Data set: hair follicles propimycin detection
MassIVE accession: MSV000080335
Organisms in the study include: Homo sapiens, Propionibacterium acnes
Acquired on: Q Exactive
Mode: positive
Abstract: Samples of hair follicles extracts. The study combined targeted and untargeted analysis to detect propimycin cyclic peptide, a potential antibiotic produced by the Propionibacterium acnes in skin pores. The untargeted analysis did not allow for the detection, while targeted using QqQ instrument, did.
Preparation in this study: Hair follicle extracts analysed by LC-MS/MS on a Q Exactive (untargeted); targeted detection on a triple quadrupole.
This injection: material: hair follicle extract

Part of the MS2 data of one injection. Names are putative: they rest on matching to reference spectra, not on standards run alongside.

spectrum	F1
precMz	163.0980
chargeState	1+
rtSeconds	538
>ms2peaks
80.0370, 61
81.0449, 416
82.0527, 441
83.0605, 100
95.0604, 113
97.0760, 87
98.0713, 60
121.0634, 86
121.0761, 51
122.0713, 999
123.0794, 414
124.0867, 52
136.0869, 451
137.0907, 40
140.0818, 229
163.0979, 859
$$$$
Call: Ion formula C8H11N4+; adduct and structure open.
Fragment ions: m/z 163.0979 C8H11N4+ (precursor); m/z 136.0869 C7H10N3+ (loss of HCN); m/z 124.0867 C6H10N3+ (loss of C2HN); m/z 123.0794 C6H9N3+•; m/z 122.0713 C6H8N3+ (loss of C2H3N); m/z 121.0761 C7H9N2+ (loss of CH2N2); m/z 98.0713 C4H8N3+ (loss of C4H3N); m/z 97.0760 C5H9N2+ (loss of C3H2N2); m/z 95.0604 C5H7N2+ (loss of C3H4N2); m/z 83.0605 C4H7N2+ (loss of C4H4N2); m/z 81.0449 C4H5N2+ (loss of C4H6N2)

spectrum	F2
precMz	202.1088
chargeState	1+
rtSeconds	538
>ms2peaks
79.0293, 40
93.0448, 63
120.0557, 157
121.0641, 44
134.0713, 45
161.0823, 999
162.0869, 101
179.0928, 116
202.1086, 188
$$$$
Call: Ion formula C10H12N5+; adduct and structure open.
Fragment ions: m/z 202.1086 C10H12N5+ (precursor); m/z 161.0823 C8H9N4+ (loss of C2H3N); m/z 134.0713 C7H8N3+ (loss of C3H4N2); m/z 120.0557 C6H6N3+ (loss of C4H6N2); m/z 93.0448 C5H5N2+; m/z 79.0293 C4H3N2+

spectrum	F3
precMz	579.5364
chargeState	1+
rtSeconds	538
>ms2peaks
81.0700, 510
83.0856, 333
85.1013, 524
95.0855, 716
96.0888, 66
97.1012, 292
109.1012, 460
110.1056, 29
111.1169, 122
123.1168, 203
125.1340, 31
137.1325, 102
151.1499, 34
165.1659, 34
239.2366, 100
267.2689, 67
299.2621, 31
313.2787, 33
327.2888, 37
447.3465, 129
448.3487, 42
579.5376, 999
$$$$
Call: Ion formula C37H71O4+; adduct and structure open. Likely class: Glycerolipids.
Fragment ions: m/z 579.5376 C37H71O4+ (precursor); m/z 327.2888 C20H39O3+; m/z 267.2689 C18H35O+; m/z 239.2366 C16H31O+; m/z 137.1325 C10H17+; m/z 111.1169 C8H15+; m/z 109.1012 C8H13+; m/z 97.1012 C7H13+; m/z 95.0855 C7H11+; m/z 85.1013 C6H13+; m/z 83.0856 C6H11+; m/z 81.0700 C6H9+

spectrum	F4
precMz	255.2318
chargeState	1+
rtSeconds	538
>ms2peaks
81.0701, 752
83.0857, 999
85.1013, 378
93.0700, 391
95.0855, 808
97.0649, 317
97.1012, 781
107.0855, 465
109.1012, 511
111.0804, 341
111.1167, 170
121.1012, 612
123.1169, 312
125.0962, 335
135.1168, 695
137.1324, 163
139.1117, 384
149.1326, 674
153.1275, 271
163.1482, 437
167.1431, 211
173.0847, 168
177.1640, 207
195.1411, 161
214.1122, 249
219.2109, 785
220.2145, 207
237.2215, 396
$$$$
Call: Ion formula C16H31O2+; adduct and structure open. Likely class: Fatty Acyls.
Fragment ions: m/z 237.2215 C16H29O+ (loss of H2O); m/z 219.2109 C16H27+ (loss of 2 H2O); m/z 177.1640 C13H21+ (loss of C3H10O2); m/z 167.1431 C11H19O+ (loss of C5H12O); m/z 153.1275 C10H17O+; m/z 139.1117 C9H15O+; m/z 137.1324 C10H17+; m/z 125.0962 C8H13O+; m/z 111.1167 C8H15+; m/z 111.0804 C7H11O+; m/z 109.1012 C8H13+; m/z 107.0855 C8H11+; m/z 97.1012 C7H13+; m/z 97.0649 C6H9O+; m/z 95.0855 C7H11+; m/z 93.0700 C7H9+; m/z 85.1013 C6H13+; m/z 83.0857 C6H11+; m/z 81.0701 C6H9+

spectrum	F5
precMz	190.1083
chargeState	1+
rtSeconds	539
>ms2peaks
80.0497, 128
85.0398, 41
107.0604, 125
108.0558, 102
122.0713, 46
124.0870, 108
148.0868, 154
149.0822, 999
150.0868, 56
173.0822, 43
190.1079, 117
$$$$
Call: Ion formula C9H12N5+; adduct and structure open.
Fragment ions: m/z 190.1079 C9H12N5+ (precursor); m/z 173.0822 C9H9N4+ (loss of NH3); m/z 149.0822 C7H9N4+ (loss of C2H3N); m/z 148.0868 C8H10N3+ (loss of CH2N2); m/z 124.0870 C6H10N3+ (loss of C3H2N2); m/z 122.0713 C6H8N3+ (loss of C3H4N2); m/z 108.0558 C5H6N3+ (loss of C4H6N2); m/z 107.0604 C6H7N2+ (loss of C3H5N3); m/z 80.0497 C5H6N+

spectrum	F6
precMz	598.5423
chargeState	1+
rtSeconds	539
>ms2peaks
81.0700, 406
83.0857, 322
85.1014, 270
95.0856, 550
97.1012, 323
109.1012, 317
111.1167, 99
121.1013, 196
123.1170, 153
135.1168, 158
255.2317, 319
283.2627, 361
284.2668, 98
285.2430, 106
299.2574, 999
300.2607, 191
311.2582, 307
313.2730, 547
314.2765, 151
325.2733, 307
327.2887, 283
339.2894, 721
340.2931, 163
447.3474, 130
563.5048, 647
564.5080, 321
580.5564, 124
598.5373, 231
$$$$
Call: [M+NH4]+ of DG 33:1, C36H68O5 (rule-based lipid annotation). Sum composition; the individual chains are not resolved.
Fragment ions: m/z 598.5373 C36H72NO5+ (precursor); m/z 563.5048 C36H67O4+ (loss of H2O + NH3); m/z 339.2894 C21H39O3+; m/z 327.2887 C20H39O3+; m/z 325.2733 C20H37O3+; m/z 313.2730 C19H37O3+; m/z 311.2582 C19H35O3+; m/z 299.2574 C18H35O3+; m/z 285.2430 C17H33O3+; m/z 283.2627 C18H35O2+; m/z 255.2317 C16H31O2+; m/z 111.1167 C8H15+; m/z 109.1012 C8H13+; m/z 97.1012 C7H13+; m/z 95.0856 C7H11+; m/z 85.1014 C6H13+; m/z 83.0857 C6H11+; m/z 81.0700 C6H9+

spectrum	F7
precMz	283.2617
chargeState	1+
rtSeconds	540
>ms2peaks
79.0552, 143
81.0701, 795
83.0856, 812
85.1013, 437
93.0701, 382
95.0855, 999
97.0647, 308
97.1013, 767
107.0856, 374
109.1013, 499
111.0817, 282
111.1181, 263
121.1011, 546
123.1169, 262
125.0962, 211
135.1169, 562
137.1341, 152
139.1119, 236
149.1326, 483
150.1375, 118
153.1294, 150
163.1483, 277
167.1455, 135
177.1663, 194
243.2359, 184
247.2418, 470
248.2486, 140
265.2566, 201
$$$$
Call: Ion formula C18H35O2+; adduct and structure open.
Fragment ions: m/z 247.2418 C18H31+ (loss of 2 H2O); m/z 149.1326 C11H17+; m/z 139.1119 C9H15O+; m/z 125.0962 C8H13O+; m/z 109.1013 C8H13+; m/z 107.0856 C8H11+; m/z 97.1013 C7H13+; m/z 97.0647 C6H9O+; m/z 95.0855 C7H11+; m/z 93.0701 C7H9+; m/z 85.1013 C6H13+; m/z 83.0856 C6H11+; m/z 81.0701 C6H9+; m/z 79.0552 C6H7+

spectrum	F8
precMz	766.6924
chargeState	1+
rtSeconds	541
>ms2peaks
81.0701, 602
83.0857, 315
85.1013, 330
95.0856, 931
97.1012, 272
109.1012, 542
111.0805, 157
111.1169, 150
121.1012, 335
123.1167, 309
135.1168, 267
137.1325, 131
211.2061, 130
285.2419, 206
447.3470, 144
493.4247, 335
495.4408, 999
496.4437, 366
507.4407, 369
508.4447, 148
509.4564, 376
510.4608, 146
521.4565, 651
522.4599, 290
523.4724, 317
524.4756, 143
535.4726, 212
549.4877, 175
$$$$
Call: triacylglycerol; TG 44:1; C47H88O6; [M+NH4]+.
Fragment ions: m/z 549.4877 C35H65O4+; m/z 535.4726 C34H63O4+; m/z 523.4724 C33H63O4+; m/z 521.4565 C33H61O4+; m/z 509.4564 C32H61O4+; m/z 507.4407 C32H59O4+; m/z 495.4408 C31H59O4+; m/z 493.4247 C31H57O4+; m/z 285.2419 C17H33O3+; m/z 211.2061 C14H27O+; m/z 137.1325 C10H17+; m/z 111.1169 C8H15+; m/z 111.0805 C7H11O+; m/z 109.1012 C8H13+; m/z 97.1012 C7H13+; m/z 95.0856 C7H11+; m/z 85.1013 C6H13+; m/z 83.0857 C6H11+; m/z 81.0701 C6H9+

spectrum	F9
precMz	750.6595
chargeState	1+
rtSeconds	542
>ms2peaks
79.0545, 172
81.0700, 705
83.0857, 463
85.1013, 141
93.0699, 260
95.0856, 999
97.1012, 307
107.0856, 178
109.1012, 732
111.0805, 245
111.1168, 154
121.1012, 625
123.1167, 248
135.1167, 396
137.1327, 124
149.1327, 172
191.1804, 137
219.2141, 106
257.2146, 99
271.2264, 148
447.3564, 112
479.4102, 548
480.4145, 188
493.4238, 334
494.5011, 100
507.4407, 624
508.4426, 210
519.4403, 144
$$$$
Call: Lipid: TG 43:2 (C46H84O6, [M+NH4]+).
Fragment ions: m/z 519.4403 C33H59O4+; m/z 507.4407 C32H59O4+; m/z 493.4238 C31H57O4+; m/z 479.4102 C30H55O4+; m/z 271.2264 C16H31O3+; m/z 191.1804 C14H23+; m/z 149.1327 C11H17+; m/z 137.1327 C10H17+; m/z 111.1168 C8H15+; m/z 111.0805 C7H11O+; m/z 109.1012 C8H13+; m/z 107.0856 C8H11+; m/z 97.1012 C7H13+; m/z 95.0856 C7H11+; m/z 93.0699 C7H9+; m/z 85.1013 C6H13+; m/z 83.0857 C6H11+; m/z 81.0700 C6H9+; m/z 79.0545 C6H7+

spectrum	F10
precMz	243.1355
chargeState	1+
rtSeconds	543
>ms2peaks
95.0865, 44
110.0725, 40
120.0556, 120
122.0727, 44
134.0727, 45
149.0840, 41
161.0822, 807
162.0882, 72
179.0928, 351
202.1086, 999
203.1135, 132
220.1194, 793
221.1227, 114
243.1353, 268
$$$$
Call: Ion formula C12H15N6+; adduct and structure open. Another ion of the same compound would help confirm this.
Fragment ions: m/z 243.1353 C12H15N6+ (precursor); m/z 202.1086 C10H12N5+ (loss of C2H3N); m/z 161.0822 C8H9N4+ (loss of C4H6N2); m/z 120.0556 C6H6N3+; m/z 95.0865 C7H11+

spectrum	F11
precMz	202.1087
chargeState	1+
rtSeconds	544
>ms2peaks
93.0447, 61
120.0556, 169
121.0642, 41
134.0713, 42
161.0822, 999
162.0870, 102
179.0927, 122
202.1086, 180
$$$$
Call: Ion formula C10H12N5+; adduct and structure open.
Fragment ions: m/z 202.1086 C10H12N5+ (precursor); m/z 161.0822 C8H9N4+ (loss of C2H3N); m/z 134.0713 C7H8N3+ (loss of C3H4N2); m/z 120.0556 C6H6N3+ (loss of C4H6N2); m/z 93.0447 C5H5N2+

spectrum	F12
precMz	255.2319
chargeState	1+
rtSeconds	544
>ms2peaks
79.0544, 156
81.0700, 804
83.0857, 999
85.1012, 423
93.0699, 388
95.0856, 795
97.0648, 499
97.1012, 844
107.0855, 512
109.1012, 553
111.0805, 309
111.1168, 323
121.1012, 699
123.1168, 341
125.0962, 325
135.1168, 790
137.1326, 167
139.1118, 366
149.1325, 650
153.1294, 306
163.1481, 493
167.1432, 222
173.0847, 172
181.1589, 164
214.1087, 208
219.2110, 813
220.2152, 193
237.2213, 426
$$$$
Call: Ion formula C16H31O2+; adduct and structure open. Likely class: Fatty Acyls.
Fragment ions: m/z 237.2213 C16H29O+ (loss of H2O); m/z 219.2110 C16H27+ (loss of 2 H2O); m/z 181.1589 C12H21O+ (loss of C4H10O); m/z 167.1432 C11H19O+ (loss of C5H12O); m/z 139.1118 C9H15O+; m/z 137.1326 C10H17+; m/z 125.0962 C8H13O+; m/z 111.1168 C8H15+; m/z 111.0805 C7H11O+; m/z 109.1012 C8H13+; m/z 107.0855 C8H11+; m/z 97.1012 C7H13+; m/z 97.0648 C6H9O+; m/z 95.0856 C7H11+; m/z 93.0699 C7H9+; m/z 85.1012 C6H13+; m/z 83.0857 C6H11+; m/z 81.0700 C6H9+; m/z 79.0544 C6H7+

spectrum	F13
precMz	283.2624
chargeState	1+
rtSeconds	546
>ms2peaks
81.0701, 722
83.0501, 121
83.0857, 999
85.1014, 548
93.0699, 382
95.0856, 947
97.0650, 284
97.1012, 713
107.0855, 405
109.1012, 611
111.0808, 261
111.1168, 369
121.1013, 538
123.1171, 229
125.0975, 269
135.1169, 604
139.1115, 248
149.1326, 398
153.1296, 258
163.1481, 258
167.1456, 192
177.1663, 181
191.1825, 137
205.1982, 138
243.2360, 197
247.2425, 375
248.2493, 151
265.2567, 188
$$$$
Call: C18H34O2, [M+H]+: FA 18:1 or an isomer (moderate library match). The chain is known only by its carbons and double bonds. (fatty acid).
Fragment ions: m/z 247.2425 C18H31+ (loss of 2 H2O); m/z 149.1326 C11H17+; m/z 139.1115 C9H15O+; m/z 111.1168 C8H15+; m/z 111.0808 C7H11O+; m/z 109.1012 C8H13+; m/z 107.0855 C8H11+; m/z 97.1012 C7H13+; m/z 97.0650 C6H9O+; m/z 95.0856 C7H11+; m/z 93.0699 C7H9+; m/z 85.1014 C6H13+; m/z 83.0857 C6H11+; m/z 81.0701 C6H9+

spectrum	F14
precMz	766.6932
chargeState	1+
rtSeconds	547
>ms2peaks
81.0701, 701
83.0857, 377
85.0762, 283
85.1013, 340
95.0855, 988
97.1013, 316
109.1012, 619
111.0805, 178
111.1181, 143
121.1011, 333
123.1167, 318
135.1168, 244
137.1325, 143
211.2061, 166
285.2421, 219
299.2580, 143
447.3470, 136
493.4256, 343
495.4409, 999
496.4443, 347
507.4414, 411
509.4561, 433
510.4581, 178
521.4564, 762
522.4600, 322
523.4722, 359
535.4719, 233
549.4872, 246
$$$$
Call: Lipid: TG 44:1 (C47H88O6, [M+NH4]+).
Fragment ions: m/z 549.4872 C35H65O4+; m/z 535.4719 C34H63O4+; m/z 523.4722 C33H63O4+; m/z 521.4564 C33H61O4+; m/z 509.4561 C32H61O4+; m/z 507.4414 C32H59O4+; m/z 495.4409 C31H59O4+; m/z 493.4256 C31H57O4+; m/z 299.2580 C18H35O3+; m/z 285.2421 C17H33O3+; m/z 211.2061 C14H27O+; m/z 137.1325 C10H17+; m/z 111.0805 C7H11O+; m/z 109.1012 C8H13+; m/z 97.1013 C7H13+; m/z 95.0855 C7H11+; m/z 85.1013 C6H13+; m/z 83.0857 C6H11+; m/z 81.0701 C6H9+

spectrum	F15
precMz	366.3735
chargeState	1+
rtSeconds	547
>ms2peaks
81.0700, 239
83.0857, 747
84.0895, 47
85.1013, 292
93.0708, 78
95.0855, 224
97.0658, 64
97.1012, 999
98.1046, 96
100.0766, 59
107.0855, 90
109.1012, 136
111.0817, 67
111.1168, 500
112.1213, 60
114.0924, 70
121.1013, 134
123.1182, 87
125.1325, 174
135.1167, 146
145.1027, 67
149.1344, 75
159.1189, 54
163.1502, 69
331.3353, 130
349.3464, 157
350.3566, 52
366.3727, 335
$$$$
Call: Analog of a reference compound (NCCCCCCCCCCCCCCCC(=O)C1CCCCC1); mass difference +28.0313, +C2H4. (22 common, 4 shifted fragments) That gives C24H47NO ([M+H]+). Likely change: C2H4 more (chain two carbons longer, or two methyls). The formula is firmer than the structure.
Fragment ions: m/z 366.3727 C24H48NO+ (precursor); m/z 349.3464 C24H45O+ (loss of NH3); m/z 331.3353 C24H43+ (loss of H2O + NH3); m/z 125.1325 C9H17+; m/z 111.1168 C8H15+; m/z 109.1012 C8H13+; m/z 107.0855 C8H11+; m/z 100.0766 C5H10NO+; m/z 97.1012 C7H13+; m/z 97.0658 C6H9O+; m/z 95.0855 C7H11+; m/z 93.0708 C7H9+; m/z 85.1013 C6H13+; m/z 83.0857 C6H11+; m/z 81.0700 C6H9+

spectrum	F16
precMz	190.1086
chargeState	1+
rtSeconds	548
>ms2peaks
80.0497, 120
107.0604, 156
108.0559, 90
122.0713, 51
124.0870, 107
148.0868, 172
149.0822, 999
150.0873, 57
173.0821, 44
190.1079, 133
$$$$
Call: Ion formula C9H12N5+; adduct and structure open.
Fragment ions: m/z 190.1079 C9H12N5+ (precursor); m/z 173.0821 C9H9N4+ (loss of NH3); m/z 149.0822 C7H9N4+ (loss of C2H3N); m/z 148.0868 C8H10N3+ (loss of CH2N2); m/z 124.0870 C6H10N3+ (loss of C3H2N2); m/z 122.0713 C6H8N3+ (loss of C3H4N2); m/z 108.0559 C5H6N3+ (loss of C4H6N2); m/z 107.0604 C6H7N2+ (loss of C3H5N3); m/z 80.0497 C5H6N+

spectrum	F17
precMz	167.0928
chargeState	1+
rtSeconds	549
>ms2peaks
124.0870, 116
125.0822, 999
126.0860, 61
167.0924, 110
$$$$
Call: Ion C7H11N4O+, likely [M+H]+ of C7H10N4O; structure open. Likely class: Organonitrogen compounds.
Possible structures for C7H10N4O [M+H]+ (probability): CC(=O)Nc1nc(C)nc(C)n1 (in silico): 6%; CC(=O)Nc1nnc(C)c(C)n1 (in silico): 5%; N-[6-(methylamino)pyrimidin-4-yl]acetamide, CNc1cc(NC(C)=O)ncn1: 4%; other: 85%
Fragment ions: m/z 167.0924 C7H11N4O+ (precursor); m/z 125.0822 C5H9N4+ (loss of C2H2O); m/z 124.0870 C6H10N3+ (loss of HNCO)

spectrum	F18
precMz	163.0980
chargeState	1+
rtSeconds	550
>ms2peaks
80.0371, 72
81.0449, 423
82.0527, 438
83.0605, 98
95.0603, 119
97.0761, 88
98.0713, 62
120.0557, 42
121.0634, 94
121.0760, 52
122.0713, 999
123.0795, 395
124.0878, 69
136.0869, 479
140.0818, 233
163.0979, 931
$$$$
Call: Ion formula C8H11N4+; adduct and structure open.
Fragment ions: m/z 163.0979 C8H11N4+ (precursor); m/z 136.0869 C7H10N3+ (loss of HCN); m/z 124.0878 C6H10N3+ (loss of C2HN); m/z 123.0795 C6H9N3+•; m/z 122.0713 C6H8N3+ (loss of C2H3N); m/z 121.0760 C7H9N2+ (loss of CH2N2); m/z 120.0557 C6H6N3+ (loss of C2H5N); m/z 98.0713 C4H8N3+ (loss of C4H3N); m/z 97.0761 C5H9N2+ (loss of C3H2N2); m/z 95.0603 C5H7N2+ (loss of C3H4N2); m/z 83.0605 C4H7N2+ (loss of C4H4N2); m/z 81.0449 C4H5N2+ (loss of C4H6N2)

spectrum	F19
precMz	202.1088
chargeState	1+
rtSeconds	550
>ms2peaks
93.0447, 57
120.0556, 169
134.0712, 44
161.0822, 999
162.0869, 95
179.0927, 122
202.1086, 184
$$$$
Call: Ion formula C10H12N5+; adduct and structure open.
Fragment ions: m/z 202.1086 C10H12N5+ (precursor); m/z 161.0822 C8H9N4+ (loss of C2H3N); m/z 134.0712 C7H8N3+ (loss of C3H4N2); m/z 120.0556 C6H6N3+ (loss of C4H6N2); m/z 93.0447 C5H5N2+

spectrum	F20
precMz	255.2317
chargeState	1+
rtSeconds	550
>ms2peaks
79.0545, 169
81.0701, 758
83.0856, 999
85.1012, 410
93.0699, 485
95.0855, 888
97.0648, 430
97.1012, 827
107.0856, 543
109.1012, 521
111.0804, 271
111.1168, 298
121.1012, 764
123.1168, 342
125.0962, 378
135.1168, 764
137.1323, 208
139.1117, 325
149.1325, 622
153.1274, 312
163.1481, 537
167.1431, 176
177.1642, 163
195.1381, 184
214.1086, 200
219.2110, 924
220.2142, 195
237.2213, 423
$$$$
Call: Ion formula C16H31O2+; adduct and structure open. Likely class: Fatty Acyls.
Fragment ions: m/z 237.2213 C16H29O+ (loss of H2O); m/z 219.2110 C16H27+ (loss of 2 H2O); m/z 177.1642 C13H21+ (loss of C3H10O2); m/z 167.1431 C11H19O+ (loss of C5H12O); m/z 153.1274 C10H17O+; m/z 139.1117 C9H15O+; m/z 137.1323 C10H17+; m/z 125.0962 C8H13O+; m/z 111.1168 C8H15+; m/z 111.0804 C7H11O+; m/z 109.1012 C8H13+; m/z 107.0856 C8H11+; m/z 97.1012 C7H13+; m/z 97.0648 C6H9O+; m/z 95.0855 C7H11+; m/z 93.0699 C7H9+; m/z 85.1012 C6H13+; m/z 83.0856 C6H11+; m/z 81.0701 C6H9+; m/z 79.0545 C6H7+

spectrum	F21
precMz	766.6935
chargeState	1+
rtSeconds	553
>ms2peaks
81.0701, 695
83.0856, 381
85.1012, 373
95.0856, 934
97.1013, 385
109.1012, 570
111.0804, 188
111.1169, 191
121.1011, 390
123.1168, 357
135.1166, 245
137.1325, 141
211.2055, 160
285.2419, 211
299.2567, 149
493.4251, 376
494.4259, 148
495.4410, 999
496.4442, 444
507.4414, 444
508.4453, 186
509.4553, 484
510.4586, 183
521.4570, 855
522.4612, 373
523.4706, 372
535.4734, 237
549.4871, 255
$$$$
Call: [M+NH4]+ of TG 44:1, C47H88O6 (rule-based lipid annotation). Only the total of carbons and double bonds is known.
Fragment ions: m/z 549.4871 C35H65O4+; m/z 535.4734 C34H63O4+; m/z 523.4706 C33H63O4+; m/z 521.4570 C33H61O4+; m/z 509.4553 C32H61O4+; m/z 507.4414 C32H59O4+; m/z 495.4410 C31H59O4+; m/z 493.4251 C31H57O4+; m/z 299.2567 C18H35O3+; m/z 285.2419 C17H33O3+; m/z 211.2055 C14H27O+; m/z 137.1325 C10H17+; m/z 111.1169 C8H15+; m/z 111.0804 C7H11O+; m/z 109.1012 C8H13+; m/z 97.1013 C7H13+; m/z 95.0856 C7H11+; m/z 85.1012 C6H13+; m/z 83.0856 C6H11+; m/z 81.0701 C6H9+

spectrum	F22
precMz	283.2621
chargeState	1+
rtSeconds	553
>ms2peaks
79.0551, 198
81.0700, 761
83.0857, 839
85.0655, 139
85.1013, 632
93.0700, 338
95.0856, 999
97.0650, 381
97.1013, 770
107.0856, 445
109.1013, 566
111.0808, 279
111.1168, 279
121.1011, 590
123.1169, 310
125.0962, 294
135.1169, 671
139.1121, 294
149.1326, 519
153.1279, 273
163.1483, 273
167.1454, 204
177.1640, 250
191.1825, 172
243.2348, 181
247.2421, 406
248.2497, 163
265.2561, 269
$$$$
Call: Ion formula C18H35O2+; adduct and structure open.
Fragment ions: m/z 247.2421 C18H31+ (loss of 2 H2O); m/z 153.1279 C10H17O+; m/z 149.1326 C11H17+; m/z 139.1121 C9H15O+; m/z 125.0962 C8H13O+; m/z 111.1168 C8H15+; m/z 111.0808 C7H11O+; m/z 109.1013 C8H13+; m/z 107.0856 C8H11+; m/z 97.1013 C7H13+; m/z 97.0650 C6H9O+; m/z 95.0856 C7H11+; m/z 93.0700 C7H9+; m/z 85.1013 C6H13+; m/z 85.0655 C5H9O+; m/z 83.0857 C6H11+; m/z 81.0700 C6H9+; m/z 79.0551 C6H7+
